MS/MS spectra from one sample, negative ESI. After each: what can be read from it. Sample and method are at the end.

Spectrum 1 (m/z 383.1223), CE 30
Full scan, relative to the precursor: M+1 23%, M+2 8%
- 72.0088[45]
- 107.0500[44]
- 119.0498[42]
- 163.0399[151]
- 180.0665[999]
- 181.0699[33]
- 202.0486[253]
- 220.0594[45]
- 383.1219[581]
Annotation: Ion formula C18H20N2NaO6-; adduct and structure open. Another ion of the same compound would help confirm this. (p = 0.97). Retention time: 81 s.
Fragment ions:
- 72.0088: C2H2NO2-
- 107.0500: C7H7O-
- 119.0498: C8H7O-
- 163.0399: C9H7O3-
- 180.0665: C9H10NO3-
- 202.0486: C9H9NNaO3-
- 220.0594: C9H11NNaO4-
- 383.1219: precursor

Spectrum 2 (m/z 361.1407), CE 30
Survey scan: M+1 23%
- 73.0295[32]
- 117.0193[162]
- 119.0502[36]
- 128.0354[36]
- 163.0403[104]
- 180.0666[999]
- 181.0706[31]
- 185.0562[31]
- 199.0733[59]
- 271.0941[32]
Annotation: Ion formula C18H21N2O6-; adduct and structure open. (p = 0.99). Retention time: 81 s.
Fragment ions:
- 117.0193: C4H5O4-
- 163.0403: C9H7O3-
- 180.0666: C9H10NO3-
- 199.0733: C8H11N2O4-

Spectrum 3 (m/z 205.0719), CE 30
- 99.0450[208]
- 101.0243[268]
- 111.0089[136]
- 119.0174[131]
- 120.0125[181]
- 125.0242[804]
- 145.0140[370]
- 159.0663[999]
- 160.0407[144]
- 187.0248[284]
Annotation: Ion formula C8H13O6-; adduct and structure open. (p = 1.00). Retention time: 82 s.
Fragment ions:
- 99.0450: C5H7O2-
- 101.0243: C4H5O3-
- 111.0089: C5H3O3- loss of C3H10O3
- 125.0242: C6H5O3- loss of C2H8O3
- 145.0140: C5H5O5- loss of C3H8O
- 159.0663: C7H11O4- loss of CH2O2

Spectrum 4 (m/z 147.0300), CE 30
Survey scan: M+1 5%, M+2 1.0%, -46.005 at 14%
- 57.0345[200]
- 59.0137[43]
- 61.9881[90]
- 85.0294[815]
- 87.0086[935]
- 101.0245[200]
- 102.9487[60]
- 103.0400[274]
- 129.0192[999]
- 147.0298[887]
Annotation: [M-H]- of Citramalic acid (C5H8O5); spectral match. O=C(O)CC(C)(O)C(=O)O The spectrum does not separate it from 3-Hydroxyglutaric acid (O=C(O)CC(O)CC(=O)O). Retention time: 83 s.
Fragment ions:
- 57.0345: C3H5O- loss of C2H2O4
- 59.0137: C2H3O2- loss of C3H4O3
- 85.0294: C4H5O2- loss of CH2O3
- 87.0086: C3H3O3- loss of C2H4O2
- 101.0245: C4H5O3- loss of CH2O2
- 103.0400: C4H7O3- loss of CO2
- 129.0192: C5H5O4- loss of H2O
- 147.0298: precursor

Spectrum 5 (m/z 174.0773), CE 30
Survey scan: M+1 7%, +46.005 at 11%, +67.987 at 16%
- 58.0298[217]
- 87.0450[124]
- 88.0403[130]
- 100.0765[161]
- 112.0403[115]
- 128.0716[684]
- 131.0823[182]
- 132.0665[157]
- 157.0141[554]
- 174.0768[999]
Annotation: Ion formula C7H12NO4-; adduct and structure open. (p = 0.98). Retention time: 83 s.
Fragment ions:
- 58.0298: C2H4NO-
- 87.0450: C4H7O2- loss of C3H5NO2
- 88.0403: C3H6NO2- loss of C4H6O2
- 100.0765: C5H10NO- loss of C2H2O3
- 112.0403: C5H6NO2- loss of C2H6O2
- 128.0716: C6H10NO2- loss of CH2O2
- 132.0665: C5H10NO3- loss of C2H2O
- 174.0768: precursor

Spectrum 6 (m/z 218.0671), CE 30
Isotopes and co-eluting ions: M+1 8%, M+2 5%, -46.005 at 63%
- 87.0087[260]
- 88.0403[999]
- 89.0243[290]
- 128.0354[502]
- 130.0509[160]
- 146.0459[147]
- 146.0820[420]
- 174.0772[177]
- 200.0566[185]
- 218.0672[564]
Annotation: Ion formula C8H12NO6-; adduct and structure open. Likely class: Carboxylic acids and derivatives. (p = 1.00). Retention time: 83 s.
Fragment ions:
- 87.0087: C3H3O3-
- 88.0403: C3H6NO2-
- 89.0243: C3H5O3-
- 128.0354: C5H6NO3- loss of C3H6O3
- 130.0509: C5H8NO3- loss of C3H4O3
- 146.0459: C5H8NO4- loss of C3H4O2
- 146.0820: C6H12NO3- loss of C2O3
- 174.0772: C7H12NO4- loss of CO2
- 200.0566: C8H10NO5- loss of H2O
- 218.0672: precursor

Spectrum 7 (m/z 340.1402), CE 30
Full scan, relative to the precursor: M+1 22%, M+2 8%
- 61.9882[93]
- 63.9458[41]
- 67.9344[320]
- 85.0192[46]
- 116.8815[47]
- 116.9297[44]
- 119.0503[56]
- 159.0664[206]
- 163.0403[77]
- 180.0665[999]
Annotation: Ion formula C16H22NO7-; adduct and structure open. (p = 0.99). Retention time: 83 s.
Fragment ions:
- 119.0503: C8H7O-
- 159.0664: C7H11O4-
- 163.0403: C9H7O3-
- 180.0665: C9H10NO3-

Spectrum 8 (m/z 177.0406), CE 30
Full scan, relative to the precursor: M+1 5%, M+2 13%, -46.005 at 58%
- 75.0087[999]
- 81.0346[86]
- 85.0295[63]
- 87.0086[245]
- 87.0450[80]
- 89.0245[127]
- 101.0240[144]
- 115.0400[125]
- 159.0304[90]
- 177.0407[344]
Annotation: Ion formula C6H9O6-; adduct and structure open. (p = 0.92). Retention time: 84 s.
Fragment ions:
- 75.0087: C2H3O3-
- 81.0346: C5H5O- loss of CH4O5
- 85.0295: C4H5O2- loss of C2H4O4
- 87.0086: C3H3O3- loss of C3H6O3
- 87.0450: C4H7O2- loss of C2H2O4
- 89.0245: C3H5O3- loss of C3H4O3
- 101.0240: C4H5O3- loss of C2H4O3
- 115.0400: C5H7O3- loss of CH2O3
- 159.0304: C6H7O5- loss of H2O
- 177.0407: precursor

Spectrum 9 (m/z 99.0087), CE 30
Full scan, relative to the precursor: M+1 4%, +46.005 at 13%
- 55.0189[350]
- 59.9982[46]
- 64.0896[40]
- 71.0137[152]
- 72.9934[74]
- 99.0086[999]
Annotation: Ion formula C4H3O3-; adduct and structure open. (p = 1.00). Retention time: 84 s.
Fragment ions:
- 55.0189: C3H3O- loss of CO2
- 71.0137: C3H3O2- loss of CO
- 72.9934: C2HO3- loss of C2H2
- 99.0086: precursor

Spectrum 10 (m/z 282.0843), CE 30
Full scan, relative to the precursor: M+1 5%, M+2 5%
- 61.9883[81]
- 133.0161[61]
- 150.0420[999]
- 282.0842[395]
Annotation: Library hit: Guanosine; C10H13N5O5; [M-H]-; Nc1nc(=O)c2ncn(C3OC(CO)C(O)C3O)c2[nH]1. Retention time: 84 s.
Fragment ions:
- 150.0420: C5H4N5O- (piece *n1cnc2c(=O)nc(N)[nH]c21)
- 282.0842: precursor

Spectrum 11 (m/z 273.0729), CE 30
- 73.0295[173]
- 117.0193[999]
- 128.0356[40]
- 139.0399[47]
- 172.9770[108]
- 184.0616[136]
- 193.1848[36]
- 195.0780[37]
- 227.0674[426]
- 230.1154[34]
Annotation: Ion formula C10H13N2O7-; adduct and structure open. (p = 0.98). Retention time: 84 s.
Fragment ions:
- 73.0295: C3H5O2-
- 117.0193: C4H5O4-
- 139.0399: C7H7O3-
- 184.0616: C8H10NO4- loss of C2H3NO3
- 227.0674: C9H11N2O5- loss of CH2O2

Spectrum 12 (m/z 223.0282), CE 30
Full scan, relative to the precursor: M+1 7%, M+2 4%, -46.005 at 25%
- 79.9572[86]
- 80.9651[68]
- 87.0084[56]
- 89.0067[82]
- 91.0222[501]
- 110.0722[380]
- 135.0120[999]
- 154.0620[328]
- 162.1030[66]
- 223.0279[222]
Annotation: Ion formula C7H11O6S-; adduct and structure open. (p = 0.97). Retention time: 84 s.
Fragment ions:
- 80.9651: HO3S-
- 87.0084: C3H3O3-
- 89.0067: C3H5OS-
- 91.0222: C3H7OS-
- 135.0120: C4H7O3S- loss of C3H4O3
- 223.0279: precursor

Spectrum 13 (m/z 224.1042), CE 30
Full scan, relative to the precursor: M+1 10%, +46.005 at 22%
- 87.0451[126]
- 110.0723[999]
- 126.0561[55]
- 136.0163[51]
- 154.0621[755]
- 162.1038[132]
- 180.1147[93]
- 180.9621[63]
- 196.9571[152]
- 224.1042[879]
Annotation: Likely formula C10H15N3O3 ([M-H]-, ion C10H14N3O3-). (p = 0.99). Retention time: 84 s.
Structure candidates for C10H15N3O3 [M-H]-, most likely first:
- His-C4:0, CCCC(=O)NC(Cc1ncc[nH]1)C(=O)O 0.29
- C4:0 N-Acyl Histidine, CCCC(=O)NC(Cc1cnc[nH]1)C(=O)O (in silico) 0.06
- none of these 0.65
Fragment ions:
- 87.0451: C4H7O2-
- 110.0723: C5H8N3-
- 126.0561: C6H8NO2- loss of C4H6N2O
- 154.0621: C6H8N3O2- loss of C4H6O
- 162.1038: C9H12N3- loss of CH2O3
- 180.1147: C9H14N3O- loss of CO2
- 224.1042: precursor

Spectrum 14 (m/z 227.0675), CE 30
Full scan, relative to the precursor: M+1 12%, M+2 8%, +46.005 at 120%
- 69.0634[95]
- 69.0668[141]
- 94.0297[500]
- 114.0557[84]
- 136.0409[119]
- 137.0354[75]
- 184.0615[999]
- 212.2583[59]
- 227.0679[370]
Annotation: Ion formula C9H11N2O5-; adduct and structure open. (p = 1.00). Retention time: 85 s.
Fragment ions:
- 94.0297: C5H4NO-
- 114.0557: C5H8NO2-
- 136.0409: C7H6NO2- loss of C2H5NO3
- 137.0354: C6H5N2O2- loss of C3H6O3
- 184.0615: C8H10NO4- loss of HNCO
- 227.0679: precursor

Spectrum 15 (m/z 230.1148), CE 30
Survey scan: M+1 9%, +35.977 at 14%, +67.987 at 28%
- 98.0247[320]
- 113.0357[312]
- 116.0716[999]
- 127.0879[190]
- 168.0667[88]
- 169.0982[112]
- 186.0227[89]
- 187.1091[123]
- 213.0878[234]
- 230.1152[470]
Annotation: Ion formula C9H16N3O4-; adduct and structure open. Likely class: Carboxylic acids and derivatives. (p = 1.00). Retention time: 85 s.
Fragment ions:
- 98.0247: C4H4NO2-
- 113.0357: C4H5N2O2-
- 116.0716: C5H10NO2-
- 127.0879: C6H11N2O-
- 168.0667: C8H10NO3- loss of CH6N2O
- 169.0982: C8H13N2O2- loss of CH3NO2
- 187.1091: C8H15N2O3- loss of HNCO
- 213.0878: C9H13N2O4- loss of NH3
- 230.1152: precursor

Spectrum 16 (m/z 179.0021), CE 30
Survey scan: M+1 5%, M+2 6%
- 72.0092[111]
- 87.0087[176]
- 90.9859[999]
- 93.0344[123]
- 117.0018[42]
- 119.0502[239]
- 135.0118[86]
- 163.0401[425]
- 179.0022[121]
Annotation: Likely formula C5H8O5S ([M-H]-, ion C5H7O5S-). (p = 0.99). Retention time: 86 s.
Structure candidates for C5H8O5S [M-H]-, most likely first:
- 3-(carboxymethylsulfanyl)-2-hydroxypropanoic acid, O=C(O)CSCC(O)C(=O)O 0.44
- O=C(O)CSC(CO)C(=O)O (in silico) 0.04
- S-(2-hydroxyacetyl) 2,3-dihydroxypropanethioate, O=C(CO)SC(=O)C(O)CO 0.03
- none of these 0.49
Fragment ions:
- 87.0087: C3H3O3- loss of C2H4O2S
- 90.9859: C2H3O2S- loss of C3H4O3
- 117.0018: C4H5O2S- loss of CH2O3
- 135.0118: C4H7O3S- loss of CO2
- 179.0022: precursor

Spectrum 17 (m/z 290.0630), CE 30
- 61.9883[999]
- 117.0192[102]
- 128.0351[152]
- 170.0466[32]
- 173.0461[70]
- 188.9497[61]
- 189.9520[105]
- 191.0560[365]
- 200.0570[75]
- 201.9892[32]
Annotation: Formula only (level 4): ion C9H12N3O8-; adduct uncertain. Retention time: 88 s.
Fragment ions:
- 117.0192: C4H5O4-
- 128.0351: C5H6NO3-
- 173.0461: C7H9O5-
- 191.0560: C7H11O6- loss of C2HN3O2
- 200.0570: C8H10NO5- loss of CH2N2O3

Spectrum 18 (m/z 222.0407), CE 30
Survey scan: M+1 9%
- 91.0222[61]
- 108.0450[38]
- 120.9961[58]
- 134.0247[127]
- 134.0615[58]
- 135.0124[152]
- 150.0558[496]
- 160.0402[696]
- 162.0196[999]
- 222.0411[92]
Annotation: Ion formula C10H8NO5-; adduct and structure open. (p = 1.00). Retention time: 88 s.
Fragment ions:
- 134.0247: C7H4NO2- loss of C3H4O3
- 134.0615: C8H8NO- loss of C2O4
- 150.0558: C8H8NO2- loss of C2O3
- 160.0402: C9H6NO2- loss of CH2O3
- 222.0411: precursor

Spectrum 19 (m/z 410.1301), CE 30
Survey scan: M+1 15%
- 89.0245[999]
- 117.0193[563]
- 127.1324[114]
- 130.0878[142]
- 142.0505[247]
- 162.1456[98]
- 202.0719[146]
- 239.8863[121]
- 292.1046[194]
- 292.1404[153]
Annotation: Best ion formula, uncertain: C15H24NO12-. (p = 0.76). Retention time: 88 s.
Fragment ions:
- 89.0245: C3H5O3-
- 117.0193: C4H5O4-
- 130.0878: C6H12NO2-
- 142.0505: C6H8NO3-
- 202.0719: C8H12NO5-
- 292.1046: C11H18NO8-
- 292.1404: C12H22NO7-

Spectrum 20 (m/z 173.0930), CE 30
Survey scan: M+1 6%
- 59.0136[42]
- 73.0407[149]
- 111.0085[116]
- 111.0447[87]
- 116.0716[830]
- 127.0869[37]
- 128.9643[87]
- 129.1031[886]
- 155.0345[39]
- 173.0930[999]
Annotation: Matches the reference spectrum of Gly-Val. Formula C7H14N2O3, ion [M-H]-, structure CC(C)C(NC(=O)CN)C(=O)O. Retention time: 89 s.
Fragment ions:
- 73.0407: C2H5N2O-
- 116.0716: C5H10NO2- (piece *NC(C(=O)O)C(C)C)
- 127.0869: C6H11N2O- loss of CH2O2
- 129.1031: C6H13N2O- loss of CO2
- 173.0930: precursor

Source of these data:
MS platform: Thermo Scientific Q Exactive Plus
